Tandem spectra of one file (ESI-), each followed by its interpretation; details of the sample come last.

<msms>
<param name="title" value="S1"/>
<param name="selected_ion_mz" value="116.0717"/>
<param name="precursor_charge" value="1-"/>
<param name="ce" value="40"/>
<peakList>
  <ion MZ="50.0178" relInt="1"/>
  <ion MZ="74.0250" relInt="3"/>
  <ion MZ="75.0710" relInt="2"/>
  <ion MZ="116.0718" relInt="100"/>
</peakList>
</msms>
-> The ion is C5H10NO2-. (p = 0.92). RT = 714 s.
Peak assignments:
116.0718: precursor
74.0250: C2H4NO2- (loss of C3H6)

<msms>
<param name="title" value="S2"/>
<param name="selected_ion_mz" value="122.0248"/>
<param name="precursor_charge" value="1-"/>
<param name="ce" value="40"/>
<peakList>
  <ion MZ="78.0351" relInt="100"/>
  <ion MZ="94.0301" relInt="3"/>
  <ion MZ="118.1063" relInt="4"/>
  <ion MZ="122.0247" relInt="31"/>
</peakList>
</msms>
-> C6H4NO2-; most likely C6H5NO2 as [M-H]-. No structure assigned. (p = 0.95). RT = 717 s.
Structure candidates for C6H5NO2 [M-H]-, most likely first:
nicotinic acid, O=C(O)c1cccnc1 (0.40)
Isonicotinic acid, O=C(O)c1ccncc1 (0.04)
not listed (0.56)
Peak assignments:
122.0247: precursor
78.0351: C5H4N- (loss of CO2)

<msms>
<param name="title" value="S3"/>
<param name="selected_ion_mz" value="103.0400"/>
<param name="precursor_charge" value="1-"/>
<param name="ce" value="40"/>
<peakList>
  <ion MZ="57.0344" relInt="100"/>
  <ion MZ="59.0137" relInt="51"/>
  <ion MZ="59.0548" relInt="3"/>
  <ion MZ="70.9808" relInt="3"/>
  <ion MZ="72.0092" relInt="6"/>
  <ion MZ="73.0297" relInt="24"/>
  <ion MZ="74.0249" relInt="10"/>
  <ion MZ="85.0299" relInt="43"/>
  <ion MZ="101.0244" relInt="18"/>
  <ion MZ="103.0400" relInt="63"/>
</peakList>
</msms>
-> The ion is C4H7O3-. (p = 1.00). RT = 717 s.
Peak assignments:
103.0400: precursor
85.0299: C4H5O2- (loss of H2O)
73.0297: C3H5O2- (loss of CH2O)
59.0137: C2H3O2- (loss of C2H4O)
57.0344: C3H5O- (loss of CH2O2)

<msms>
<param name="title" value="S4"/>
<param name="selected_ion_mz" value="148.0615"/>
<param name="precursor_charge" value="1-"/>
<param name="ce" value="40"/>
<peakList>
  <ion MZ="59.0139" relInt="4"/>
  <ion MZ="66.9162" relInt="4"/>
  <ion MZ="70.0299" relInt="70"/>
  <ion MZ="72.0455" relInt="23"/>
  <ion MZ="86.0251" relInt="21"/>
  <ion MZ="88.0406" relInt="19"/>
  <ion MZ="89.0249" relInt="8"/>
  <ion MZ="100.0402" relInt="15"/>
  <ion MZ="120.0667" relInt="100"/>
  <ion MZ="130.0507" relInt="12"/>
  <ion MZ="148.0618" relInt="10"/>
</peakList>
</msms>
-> The ion is C5H10NO4-. (p = 1.00). RT = 724 s.
Peak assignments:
148.0618: precursor
130.0507: C5H8NO3- (loss of H2O)
120.0667: C4H10NO3- (loss of CO)
100.0402: C4H6NO2- (loss of CH4O2)
89.0249: C3H5O3- (loss of C2H5NO)
88.0406: C3H6NO2- (loss of C2H4O2)
86.0251: C3H4NO2- (loss of C2H6O2)
72.0455: C3H6NO- (loss of C2H4O3)
70.0299: C3H4NO- (loss of C2H6O3)
59.0139: C2H3O2- (loss of C3H7NO2)

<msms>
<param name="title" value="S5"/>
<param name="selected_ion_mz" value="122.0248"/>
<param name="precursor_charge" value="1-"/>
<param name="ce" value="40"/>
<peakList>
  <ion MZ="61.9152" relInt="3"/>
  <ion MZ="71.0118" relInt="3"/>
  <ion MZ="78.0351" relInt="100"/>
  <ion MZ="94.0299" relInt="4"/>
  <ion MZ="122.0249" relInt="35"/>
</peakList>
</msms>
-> C6H4NO2-; most likely C6H5NO2 as [M-H]-. No structure assigned. (p = 0.98). RT = 729 s.
Structure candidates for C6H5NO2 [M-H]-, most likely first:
nicotinic acid, O=C(O)c1cccnc1 (0.30)
Isonicotinic acid, O=C(O)c1ccncc1 (0.11)
not listed (0.59)
Peak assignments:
122.0249: precursor
94.0299: C5H4NO- (loss of CO)
78.0351: C5H4N- (loss of CO2)

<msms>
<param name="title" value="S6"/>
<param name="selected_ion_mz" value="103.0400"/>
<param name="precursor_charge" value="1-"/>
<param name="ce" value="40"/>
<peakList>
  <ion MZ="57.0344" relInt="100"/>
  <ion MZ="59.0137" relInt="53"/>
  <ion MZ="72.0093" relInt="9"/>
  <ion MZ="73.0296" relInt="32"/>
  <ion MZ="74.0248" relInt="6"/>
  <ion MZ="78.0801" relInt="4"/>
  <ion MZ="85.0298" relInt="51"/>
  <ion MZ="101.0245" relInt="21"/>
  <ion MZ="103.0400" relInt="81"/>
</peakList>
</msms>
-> The ion is C4H7O3-. (p = 1.00). RT = 729 s.
Peak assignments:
103.0400: precursor
85.0298: C4H5O2- (loss of H2O)
73.0296: C3H5O2- (loss of CH2O)
59.0137: C2H3O2- (loss of C2H4O)
57.0344: C3H5O- (loss of CH2O2)

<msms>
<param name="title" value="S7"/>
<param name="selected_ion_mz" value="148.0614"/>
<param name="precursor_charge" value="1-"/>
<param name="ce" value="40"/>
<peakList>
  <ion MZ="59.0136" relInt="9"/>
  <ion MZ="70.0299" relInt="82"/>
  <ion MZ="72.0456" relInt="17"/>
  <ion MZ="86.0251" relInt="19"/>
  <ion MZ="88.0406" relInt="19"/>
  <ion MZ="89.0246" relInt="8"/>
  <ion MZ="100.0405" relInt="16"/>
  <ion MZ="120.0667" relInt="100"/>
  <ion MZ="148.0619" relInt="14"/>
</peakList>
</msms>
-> The ion is C5H10NO4-. (p = 1.00). RT = 735 s.
Peak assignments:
148.0619: precursor
120.0667: C4H10NO3- (loss of CO)
100.0405: C4H6NO2- (loss of CH4O2)
89.0246: C3H5O3- (loss of C2H5NO)
88.0406: C3H6NO2- (loss of C2H4O2)
86.0251: C3H4NO2- (loss of C2H6O2)
72.0456: C3H6NO- (loss of C2H4O3)
70.0299: C3H4NO- (loss of C2H6O3)
59.0136: C2H3O2- (loss of C3H7NO2)

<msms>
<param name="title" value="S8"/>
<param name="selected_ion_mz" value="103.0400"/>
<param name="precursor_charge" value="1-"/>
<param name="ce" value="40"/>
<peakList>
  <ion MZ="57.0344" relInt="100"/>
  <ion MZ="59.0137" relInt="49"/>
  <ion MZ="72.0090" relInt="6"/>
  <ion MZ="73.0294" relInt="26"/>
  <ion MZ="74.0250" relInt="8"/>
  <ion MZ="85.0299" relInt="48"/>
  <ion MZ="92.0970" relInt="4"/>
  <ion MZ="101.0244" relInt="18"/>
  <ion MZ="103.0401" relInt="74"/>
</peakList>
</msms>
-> The ion is C4H7O3-. (p = 1.00). RT = 740 s.
Peak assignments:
103.0401: precursor
85.0299: C4H5O2- (loss of H2O)
73.0294: C3H5O2- (loss of CH2O)
59.0137: C2H3O2- (loss of C2H4O)
57.0344: C3H5O- (loss of CH2O2)

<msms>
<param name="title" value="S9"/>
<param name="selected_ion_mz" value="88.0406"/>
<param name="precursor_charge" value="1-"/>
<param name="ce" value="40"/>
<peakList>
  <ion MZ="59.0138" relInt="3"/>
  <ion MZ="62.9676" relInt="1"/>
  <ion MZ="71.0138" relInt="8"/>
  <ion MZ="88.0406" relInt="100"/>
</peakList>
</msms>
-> The ion is C3H6NO2-. (p = 0.94). RT = 745 s.
Peak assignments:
88.0406: precursor
71.0138: C3H3O2- (loss of NH3)
59.0138: C2H3O2- (loss of CH3N)

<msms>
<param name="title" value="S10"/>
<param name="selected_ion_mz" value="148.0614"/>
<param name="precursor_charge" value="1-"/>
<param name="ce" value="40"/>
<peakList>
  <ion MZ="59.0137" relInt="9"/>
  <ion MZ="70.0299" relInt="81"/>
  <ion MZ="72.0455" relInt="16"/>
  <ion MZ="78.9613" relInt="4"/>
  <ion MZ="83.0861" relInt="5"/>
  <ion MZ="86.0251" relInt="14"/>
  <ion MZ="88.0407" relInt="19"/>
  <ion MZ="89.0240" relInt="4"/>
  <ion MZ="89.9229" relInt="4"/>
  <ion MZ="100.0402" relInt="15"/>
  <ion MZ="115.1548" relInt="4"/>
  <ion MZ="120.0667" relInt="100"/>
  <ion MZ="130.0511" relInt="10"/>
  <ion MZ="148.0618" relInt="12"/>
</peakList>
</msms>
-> The ion is C5H10NO4-. (p = 1.00). RT = 747 s.
Peak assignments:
148.0618: precursor
130.0511: C5H8NO3- (loss of H2O)
120.0667: C4H10NO3- (loss of CO)
100.0402: C4H6NO2- (loss of CH4O2)
89.0240: C3H5O3- (loss of C2H5NO)
88.0407: C3H6NO2- (loss of C2H4O2)
86.0251: C3H4NO2- (loss of C2H6O2)
72.0455: C3H6NO- (loss of C2H4O3)
70.0299: C3H4NO- (loss of C2H6O3)
59.0137: C2H3O2- (loss of C3H7NO2)

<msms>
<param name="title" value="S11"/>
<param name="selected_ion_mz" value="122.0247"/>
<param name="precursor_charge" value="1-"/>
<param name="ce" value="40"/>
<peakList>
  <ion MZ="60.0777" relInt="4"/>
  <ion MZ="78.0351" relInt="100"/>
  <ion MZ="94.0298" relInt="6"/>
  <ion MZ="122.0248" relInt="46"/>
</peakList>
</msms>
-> C6H4NO2-; most likely C6H5NO2 as [M-H]-. No structure assigned. (p = 0.98). RT = 752 s.
Structure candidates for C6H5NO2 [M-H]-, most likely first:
nicotinic acid, O=C(O)c1cccnc1 (0.36)
Isonicotinic acid, O=C(O)c1ccncc1 (0.04)
not listed (0.60)
Peak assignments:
122.0248: precursor
94.0298: C5H4NO- (loss of CO)
78.0351: C5H4N- (loss of CO2)

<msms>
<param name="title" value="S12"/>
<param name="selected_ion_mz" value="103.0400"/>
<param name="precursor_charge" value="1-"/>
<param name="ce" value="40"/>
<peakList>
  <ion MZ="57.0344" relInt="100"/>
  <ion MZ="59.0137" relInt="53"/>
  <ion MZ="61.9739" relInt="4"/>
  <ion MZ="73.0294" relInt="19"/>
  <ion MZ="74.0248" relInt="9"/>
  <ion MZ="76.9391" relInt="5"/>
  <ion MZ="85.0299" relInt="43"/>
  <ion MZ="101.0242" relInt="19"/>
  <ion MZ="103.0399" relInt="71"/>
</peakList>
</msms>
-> The ion is C4H7O3-. (p = 1.00). RT = 752 s.
Peak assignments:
103.0399: precursor
85.0299: C4H5O2- (loss of H2O)
73.0294: C3H5O2- (loss of CH2O)
59.0137: C2H3O2- (loss of C2H4O)
57.0344: C3H5O- (loss of CH2O2)

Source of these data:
Organism: Mus musculus
Mass spectrometer: Thermo Q Exactive Orbitrap
Run details: material: T cells; extract: 80% methanol; chromatography: HILIC; XBridge Amide (100 x 4.6mm,3.5um)
